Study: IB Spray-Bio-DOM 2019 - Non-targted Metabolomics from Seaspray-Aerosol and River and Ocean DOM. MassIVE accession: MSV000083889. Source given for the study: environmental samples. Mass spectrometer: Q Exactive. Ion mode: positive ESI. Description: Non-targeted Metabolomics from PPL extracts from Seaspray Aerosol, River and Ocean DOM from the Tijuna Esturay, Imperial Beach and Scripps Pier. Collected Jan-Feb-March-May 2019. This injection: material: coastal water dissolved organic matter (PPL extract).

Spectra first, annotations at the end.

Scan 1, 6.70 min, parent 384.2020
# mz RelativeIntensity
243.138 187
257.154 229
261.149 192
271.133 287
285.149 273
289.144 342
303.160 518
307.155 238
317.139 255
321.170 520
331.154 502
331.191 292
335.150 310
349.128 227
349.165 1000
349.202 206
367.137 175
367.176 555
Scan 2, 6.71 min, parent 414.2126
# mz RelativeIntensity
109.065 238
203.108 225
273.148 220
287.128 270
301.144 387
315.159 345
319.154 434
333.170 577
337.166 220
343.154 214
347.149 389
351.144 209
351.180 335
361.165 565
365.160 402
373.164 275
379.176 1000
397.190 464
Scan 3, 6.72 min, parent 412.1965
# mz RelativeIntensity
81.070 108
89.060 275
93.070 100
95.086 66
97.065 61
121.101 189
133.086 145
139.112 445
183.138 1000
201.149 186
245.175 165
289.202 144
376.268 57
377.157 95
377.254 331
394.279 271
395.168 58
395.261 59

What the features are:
1 (384.2020): Likely formula C19H26O7 ([M+NH4]+, ion C19H30NO7+).
Peak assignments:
m/z 243.138 C16H19O2+
m/z 257.154 C17H21O2+
m/z 261.149 C16H21O3+
m/z 271.133 C17H19O3+
m/z 285.149 C18H21O3+ loss of CH9NO4
m/z 289.144 C17H21O4+ loss of C2H9NO3
m/z 303.160 C18H23O4+ loss of CH7NO3
m/z 307.155 C17H23O5+ loss of C2H7NO2
m/z 317.139 C18H21O5+ loss of CH9NO2
m/z 321.170 C18H25O5+ loss of CH5NO2
m/z 331.154 C19H23O5+ loss of 2 H2O + NH3
m/z 335.150 C18H23O6+ loss of CH7NO
m/z 349.165 C19H25O6+ loss of H2O + NH3
m/z 367.176 C19H27O7+ loss of NH3
2 (414.2126): Likely formula C20H28O8 ([M+NH4]+, ion C20H32NO8+).
Peak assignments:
m/z 109.065 C7H9O+
m/z 203.108 C13H15O2+
m/z 273.148 C17H21O3+
m/z 287.128 C17H19O4+
m/z 301.144 C18H21O4+
m/z 315.159 C19H23O4+ loss of CH9NO4
m/z 319.154 C18H23O5+ loss of C2H9NO3
m/z 333.170 C19H25O5+ loss of CH7NO3
m/z 337.166 C18H25O6+ loss of C2H7NO2
m/z 343.154 C20H23O5+ loss of H9NO3
m/z 347.149 C19H23O6+ loss of CH9NO2
m/z 351.144 C18H23O7+ loss of C2H9NO
m/z 351.180 C19H27O6+ loss of CH5NO2
m/z 361.165 C20H25O6+ loss of 2 H2O + NH3
m/z 365.160 C19H25O7+ loss of CH7NO
m/z 379.176 C20H27O7+ loss of H2O + NH3
3 (412.1965): Likely formula C20H26O8 ([M+NH4]+, ion C20H30NO8+).
Peak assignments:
m/z 81.070 C6H9+
m/z 89.060 C4H9O2+
m/z 93.070 C7H9+
m/z 95.086 C7H11+
m/z 97.065 C6H9O+
m/z 121.101 C9H13+
m/z 133.086 C6H13O3+
m/z 139.112 C9H15O+
m/z 183.138 C11H19O2+
m/z 201.149 C11H21O3+
m/z 245.175 C13H25O4+
